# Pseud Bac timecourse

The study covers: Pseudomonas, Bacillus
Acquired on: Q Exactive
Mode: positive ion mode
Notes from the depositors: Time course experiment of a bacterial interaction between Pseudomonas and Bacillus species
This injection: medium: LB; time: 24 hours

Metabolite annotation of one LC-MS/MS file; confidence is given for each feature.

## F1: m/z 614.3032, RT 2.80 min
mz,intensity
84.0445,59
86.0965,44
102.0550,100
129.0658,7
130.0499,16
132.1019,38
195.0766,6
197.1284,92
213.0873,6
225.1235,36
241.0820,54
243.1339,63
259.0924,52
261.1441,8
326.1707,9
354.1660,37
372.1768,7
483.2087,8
C27H44N5O11+; most likely C27H43N5O11 as [M+H]+. No structure assigned. Class: Polypeptides.
Structure candidates for C27H43N5O11 [M+H]+, most likely first: CC(C)CC(NC(=O)C(CCC(=O)O)NC(=O)C(CCC(=O)O)NC(=O)C(CC(C)C)NC(=O)C1CCC(=O)N1)C(=O)O (in silico): 11%; CCC(C)C(NC(=O)C(CCC(=O)O)NC(=O)C(CCC(=O)O)NC(=O)C(NC(=O)C1CCC(=O)N1)C(C)CC)C(=O)O (in silico): 5%; other: 84%

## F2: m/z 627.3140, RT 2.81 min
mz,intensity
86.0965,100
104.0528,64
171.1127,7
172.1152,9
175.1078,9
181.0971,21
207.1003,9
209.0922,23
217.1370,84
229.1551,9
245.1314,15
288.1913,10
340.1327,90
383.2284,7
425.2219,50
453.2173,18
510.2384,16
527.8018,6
C28H47N6O8S+; most likely C28H46N6O8S as [M+H]+. No structure assigned.

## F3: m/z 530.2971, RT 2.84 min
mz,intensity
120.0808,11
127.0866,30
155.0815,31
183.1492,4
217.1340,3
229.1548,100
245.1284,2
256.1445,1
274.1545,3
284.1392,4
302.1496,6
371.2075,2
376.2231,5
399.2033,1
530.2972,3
C27H40N5O6+; most likely C27H39N5O6 as [M+H]+. No structure assigned. Class: Polypeptides.
Structure candidates for C27H39N5O6 [M+H]+, most likely first: CCC(C)C(NC(=O)C1CCCN1C(=O)C(Cc1ccccc1)NC(=O)C1CCCN1C(=O)CN)C(=O)O: 49%; CC(C)CC(NC(=O)C1CCCN1C(=O)C(Cc1ccccc1)NC(=O)C1CCCN1C(=O)CN)C(=O)O: 21%; other: 30%

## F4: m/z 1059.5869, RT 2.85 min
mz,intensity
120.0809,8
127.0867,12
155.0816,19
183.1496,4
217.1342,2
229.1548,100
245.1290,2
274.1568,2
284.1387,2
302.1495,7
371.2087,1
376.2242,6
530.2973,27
The ion is C54H79N10O12+. Class: Polypeptides.
Structure candidates for C27H39N5O6 [2M+H]+, most likely first: CCC(C)C(NC(=O)C1CCCN1C(=O)C(Cc1ccccc1)NC(=O)C1CCCN1C(=O)CN)C(=O)O: 30%; CC(C)CC(NC(=O)C1CCCN1C(=O)C(Cc1ccccc1)NC(=O)C1CCCN1C(=O)CN)C(=O)O: 21%; other: 49%

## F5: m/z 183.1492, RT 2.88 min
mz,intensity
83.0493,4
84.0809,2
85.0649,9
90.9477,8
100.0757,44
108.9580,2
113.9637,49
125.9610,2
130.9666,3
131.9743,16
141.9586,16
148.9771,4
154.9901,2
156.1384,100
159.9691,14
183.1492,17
C10H19N2O+; most likely C10H18N2O as [M+H]+. No structure assigned.

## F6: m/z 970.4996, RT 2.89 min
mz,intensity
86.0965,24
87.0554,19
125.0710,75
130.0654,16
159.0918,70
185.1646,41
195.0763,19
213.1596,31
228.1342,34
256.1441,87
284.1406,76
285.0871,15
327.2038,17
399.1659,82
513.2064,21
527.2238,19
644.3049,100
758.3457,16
C45H68N11O13+; most likely C45H67N11O13 as [M+H]+. No structure assigned. Class: Polypeptides.

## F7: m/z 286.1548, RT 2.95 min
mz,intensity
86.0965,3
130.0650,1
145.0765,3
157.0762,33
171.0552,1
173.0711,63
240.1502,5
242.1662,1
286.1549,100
C16H20N3O2+; most likely C16H19N3O2 as [M+H]+. No structure assigned.
Structure candidates for C16H19N3O2 [M+H]+, most likely first: 2-(2-phenyl-1H-imidazol-5-yl)-2-piperidin-1-ylacetic acid, O=C(O)C(c1cnc(-c2ccccc2)[nH]1)N1CCCCC1: 30%; O=C(O)C(c1ccc(-n2ccnc2)cc1)N1CCCCC1 (in silico): 3%; other: 67%

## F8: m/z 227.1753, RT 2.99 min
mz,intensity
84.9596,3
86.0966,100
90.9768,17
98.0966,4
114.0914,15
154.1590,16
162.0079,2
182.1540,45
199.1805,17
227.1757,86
C12H23N2O2+; most likely C12H22N2O2 as [M+H]+. No structure assigned. Class: Carboxylic acids and derivatives.
Structure candidates for C12H22N2O2 [M+H]+, most likely first: Cyclo(L-leucyl-leucyl), CC(C)CC1NC(=O)C(CC(C)C)NC1=O: 51%; Cyclo-(Leu-Ile), CCC(C)C1N=C(O)C(CC(C)C)N=C1O: 4%; other: 45%

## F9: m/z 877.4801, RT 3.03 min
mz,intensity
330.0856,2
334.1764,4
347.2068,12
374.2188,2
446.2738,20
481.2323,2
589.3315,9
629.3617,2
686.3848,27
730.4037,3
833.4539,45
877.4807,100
C43H66N8NaO10+; most likely C43H66N8O10 as [M+Na]+. No structure assigned. Class: Polypeptides.
Structure candidates for C43H66N8O10 [M+Na]+, most likely first: CC(C)C(NC(=O)C(NC(=O)C1CCCN1C(=O)C(N)C(C)O)C(C)C)C(=O)NC(C(=O)N1CCCC1C(=O)N1CCCC1C(=O)NC(Cc1ccccc1)C(=O)O)C(C)C: 48%; other: 52%

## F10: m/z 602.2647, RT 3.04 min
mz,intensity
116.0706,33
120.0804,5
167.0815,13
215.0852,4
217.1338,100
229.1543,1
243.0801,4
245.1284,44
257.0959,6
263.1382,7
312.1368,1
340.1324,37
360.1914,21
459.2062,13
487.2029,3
C29H40N5O7S+; most likely C29H39N5O7S as [M+H]+. No structure assigned.
Structure candidates for C29H39N5O7S [M+H]+, most likely first: CSCCC(NC(=O)C1CCC(=O)N1)C(=O)N1CCCC1C(=O)NC(Cc1ccccc1)C(=O)N1CCCC1C(=O)O (in silico): 22%; other: 78%

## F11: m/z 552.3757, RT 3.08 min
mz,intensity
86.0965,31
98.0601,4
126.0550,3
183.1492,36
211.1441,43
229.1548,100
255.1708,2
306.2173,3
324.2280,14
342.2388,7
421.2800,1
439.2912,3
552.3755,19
C28H50N5O6+; most likely C28H49N5O6 as [M+H]+. No structure assigned. Class: Carboxylic acids and derivatives.
Structure candidates for C28H49N5O6 [M+H]+, most likely first: CC(C)CC(N)C(=O)N1CCCC1C(=O)NC(CC(C)C)C(=O)N1CCCC1C(=O)NC(CC(C)C)C(=O)O: 33%; CCC(C)C(N)C(=O)N1CCCC1C(=O)NC(C(=O)N1CCCC1C(=O)NC(C(=O)O)C(C)CC)C(C)CC (in silico): 10%; other: 57%

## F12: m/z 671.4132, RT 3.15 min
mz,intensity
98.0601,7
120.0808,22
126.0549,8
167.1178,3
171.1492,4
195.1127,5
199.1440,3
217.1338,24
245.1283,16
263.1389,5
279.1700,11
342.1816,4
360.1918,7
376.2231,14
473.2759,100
C35H55N6O7+; most likely C35H54N6O7 as [M+H]+. No structure assigned. Class: Polypeptides.
Structure candidates for C35H54N6O7 [M+H]+, most likely first: CC(C)CC(NC(=O)C(Cc1ccccc1)NC(=O)C1CCCN1C(=O)C1CCCN1C(=O)C(NC(=O)C(N)C(C)C)C(C)C)C(=O)O: 47%; CCC(C)C(NC(=O)C(Cc1ccccc1)NC(=O)C1CCCN1C(=O)C1CCCN1C(=O)C(NC(=O)C(N)C(C)C)C(C)C)C(=O)O (in silico): 3%; other: 50%

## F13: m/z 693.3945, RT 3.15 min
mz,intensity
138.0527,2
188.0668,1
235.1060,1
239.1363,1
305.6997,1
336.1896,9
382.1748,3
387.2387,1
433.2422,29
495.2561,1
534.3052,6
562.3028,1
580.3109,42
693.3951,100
C35H54N6NaO7+; most likely C35H54N6O7 as [M+Na]+. No structure assigned. Class: Polypeptides.
Structure candidates for C35H54N6O7 [M+Na]+, most likely first: CC(C)CC(NC(=O)C(Cc1ccccc1)NC(=O)C1CCCN1C(=O)C1CCCN1C(=O)C(NC(=O)C(N)C(C)C)C(C)C)C(=O)O: 45%; CCC(C)C(NC(=O)C(Cc1ccccc1)NC(=O)C1CCCN1C(=O)C1CCCN1C(=O)C(NC(=O)C(N)C(C)C)C(C)C)C(=O)O (in silico): 5%; other: 50%

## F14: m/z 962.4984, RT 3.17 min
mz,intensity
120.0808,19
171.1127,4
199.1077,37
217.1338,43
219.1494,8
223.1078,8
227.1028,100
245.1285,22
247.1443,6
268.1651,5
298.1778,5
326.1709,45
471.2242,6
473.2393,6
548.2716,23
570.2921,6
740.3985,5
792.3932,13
C48H68N9O12+; most likely C48H67N9O12 as [M+H]+. No structure assigned. Class: Carboxylic acids and derivatives.
Structure candidates for C48H67N9O12 [M+H]+, most likely first: CC(NC(=O)C(N)C(C)C)C(=O)N1CCCC1C(=O)NC(Cc1ccccc1)C(=O)N1CCCC1C(=O)NC(CCC(=O)O)C(=O)NC(C(=O)NC(Cc1ccccc1)C(=O)NCC(=O)O)C(C)C (in silico): 11%; other: 89%

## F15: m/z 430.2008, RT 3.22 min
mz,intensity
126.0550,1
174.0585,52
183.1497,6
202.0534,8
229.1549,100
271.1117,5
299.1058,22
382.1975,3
C19H32N3O6S+; most likely C19H31N3O6S as [M+H]+. No structure assigned. Class: Carboxylic acids and derivatives.

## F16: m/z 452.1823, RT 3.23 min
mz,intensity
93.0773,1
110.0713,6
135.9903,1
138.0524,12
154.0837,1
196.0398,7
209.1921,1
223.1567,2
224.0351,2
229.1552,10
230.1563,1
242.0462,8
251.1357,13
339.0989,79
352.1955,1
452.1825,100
C19H31N3NaO6S+; most likely C19H31N3O6S as [M+Na]+. No structure assigned. Class: Carboxylic acids and derivatives.

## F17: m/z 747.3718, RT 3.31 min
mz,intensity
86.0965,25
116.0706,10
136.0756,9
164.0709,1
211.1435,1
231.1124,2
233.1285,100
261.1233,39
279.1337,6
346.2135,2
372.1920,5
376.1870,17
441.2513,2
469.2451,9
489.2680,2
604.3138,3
C39H51N6O9+; most likely C39H50N6O9 as [M+H]+. No structure assigned. Class: Polypeptides.
Structure candidates for C39H50N6O9 [M+H]+, most likely first: CC(C)CC(NC(=O)C(Cc1ccccc1)NC(=O)C1CCC(=O)N1)C(=O)N1CCCC1C(=O)NC(Cc1ccc(O)cc1)C(=O)N1CCCC1C(=O)O (in silico): 18%; other: 82%

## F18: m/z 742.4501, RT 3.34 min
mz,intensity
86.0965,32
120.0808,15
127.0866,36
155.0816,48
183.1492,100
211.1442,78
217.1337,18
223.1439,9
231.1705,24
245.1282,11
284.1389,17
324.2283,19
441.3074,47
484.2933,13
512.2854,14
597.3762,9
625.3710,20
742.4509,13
C38H60N7O8+; most likely C38H59N7O8 as [M+H]+. No structure assigned. Class: Polypeptides.
Structure candidates for C38H59N7O8 [M+H]+, most likely first: CCC(C)C(NC(=O)C(NC(=O)C1CCCN1C(=O)C(Cc1ccccc1)NC(=O)C1CCCN1C(=O)CN)C(C)CC)C(=O)NC(C(=O)O)C(C)C: 48%; CCC(C)C(NC(=O)C1CCCN1C(=O)C(Cc1ccccc1)NC(=O)C1CCCN1C(=O)CN)C(=O)NC(CC(C)C)C(=O)NC(C(=O)O)C(C)C: 12%; other: 40%

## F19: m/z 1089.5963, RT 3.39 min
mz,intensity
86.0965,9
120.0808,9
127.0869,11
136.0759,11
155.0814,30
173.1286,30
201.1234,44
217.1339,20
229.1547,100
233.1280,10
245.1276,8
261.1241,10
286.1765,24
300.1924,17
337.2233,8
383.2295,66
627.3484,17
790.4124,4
C55H81N10O13+; most likely C55H80N10O13 as [M+H]+. No structure assigned.
Structure candidates for C55H80N10O13 [M+H]+, most likely first: CCC(C)C(NC(=O)C1CCCN1C(=O)CNC(=O)C1CCCN1C(=O)C(Cc1ccccc1)NC(=O)C1CCCN1C(=O)C(Cc1ccc(O)cc1)NC(=O)C(NC(=O)C(CC(C)C)NC(=O)C(N)CO)C(C)C)C(=O)O: 49%; other: 51%

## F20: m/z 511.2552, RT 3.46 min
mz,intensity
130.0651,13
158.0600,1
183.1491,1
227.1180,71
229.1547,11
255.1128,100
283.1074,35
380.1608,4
C27H35N4O6+; most likely C27H34N4O6 as [M+H]+. No structure assigned.

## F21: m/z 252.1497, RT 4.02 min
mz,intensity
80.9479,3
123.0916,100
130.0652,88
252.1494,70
C16H18N3+; most likely C16H17N3 as [M+H]+. No structure assigned. Class: Indoles and derivatives.

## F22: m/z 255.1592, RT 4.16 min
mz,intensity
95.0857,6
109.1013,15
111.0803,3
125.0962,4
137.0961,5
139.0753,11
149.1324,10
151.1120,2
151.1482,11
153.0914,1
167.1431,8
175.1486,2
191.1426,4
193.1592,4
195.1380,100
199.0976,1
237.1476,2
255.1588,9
The ion is C14H23O4+.

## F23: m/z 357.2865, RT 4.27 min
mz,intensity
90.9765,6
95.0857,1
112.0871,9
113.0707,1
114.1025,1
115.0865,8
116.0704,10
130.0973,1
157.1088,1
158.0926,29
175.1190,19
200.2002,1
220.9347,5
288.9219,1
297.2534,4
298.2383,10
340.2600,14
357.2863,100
Tentative: Arg-C12:0 (C18H36N4O3, [M+H]+), CCCCCCCCCCCC(=O)NC(CCCNC(=N)N)C(=O)O, or a close isomer. Chain, branch and double-bond positions are not determined. Compound class: Carboxylic acids and derivatives.

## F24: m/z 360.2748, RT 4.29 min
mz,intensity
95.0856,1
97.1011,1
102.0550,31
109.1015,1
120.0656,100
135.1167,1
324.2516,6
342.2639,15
C19H38NO5+; most likely C19H37NO5 as [M+H]+. No structure assigned. Class: Carboxylic acids and derivatives.
Structure candidates for C19H37NO5 [M+H]+, most likely first: CC(O)C(NC(=O)CCCCCCCCCCCCCCO)C(=O)O (in silico): 9%; CCCCCCCCCCCCC(O)CC(=O)NC(C(=O)O)C(C)O (in silico): 5%; 4-hydroxy-2-(3-hydroxypentadecanoylamino)butanoic acid, CCCCCCCCCCCCC(O)CC(=O)NC(CCO)C(=O)O (in silico): 3%; other: 83%

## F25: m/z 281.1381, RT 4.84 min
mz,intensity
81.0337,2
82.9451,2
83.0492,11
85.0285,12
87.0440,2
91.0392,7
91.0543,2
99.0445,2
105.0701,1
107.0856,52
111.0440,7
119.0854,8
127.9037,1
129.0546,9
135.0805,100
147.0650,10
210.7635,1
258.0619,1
The ion is C15H21O5+.
Structure candidates for C15H22O6 [M+H-H2O]+, most likely first: Cc1ccc(C2OC(CO)C(O)C(C(O)CO)O2)cc1C: 9%; Cc1ccc(C2OCC(O)C(C(O)C(O)CO)O2)c(C)c1: 5%; other: 86%

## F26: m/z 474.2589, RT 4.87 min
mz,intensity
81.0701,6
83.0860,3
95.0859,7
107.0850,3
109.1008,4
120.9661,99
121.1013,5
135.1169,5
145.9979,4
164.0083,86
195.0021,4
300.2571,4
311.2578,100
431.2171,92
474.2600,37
C21H42NNaO7P+; most likely C21H42NO7P as [M+Na]+. No structure assigned. Class: Glycerophospholipids.

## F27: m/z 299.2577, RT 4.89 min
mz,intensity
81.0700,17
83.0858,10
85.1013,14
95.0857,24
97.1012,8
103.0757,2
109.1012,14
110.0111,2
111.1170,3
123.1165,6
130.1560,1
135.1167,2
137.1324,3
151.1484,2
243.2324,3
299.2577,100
The ion is C18H35O3+.

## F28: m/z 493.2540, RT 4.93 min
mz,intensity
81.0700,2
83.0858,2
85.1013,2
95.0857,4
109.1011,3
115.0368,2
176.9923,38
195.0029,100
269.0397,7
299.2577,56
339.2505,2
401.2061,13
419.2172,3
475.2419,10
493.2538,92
Lipid LPG 15:0 (C21H43O9P, [M+Na]+); chains and positions are not fixed.

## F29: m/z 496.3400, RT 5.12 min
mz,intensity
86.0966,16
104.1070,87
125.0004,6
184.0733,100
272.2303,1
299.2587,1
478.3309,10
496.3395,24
[M+H]+ of LPC 16:0, C24H50NO7P (rule-based lipid annotation).
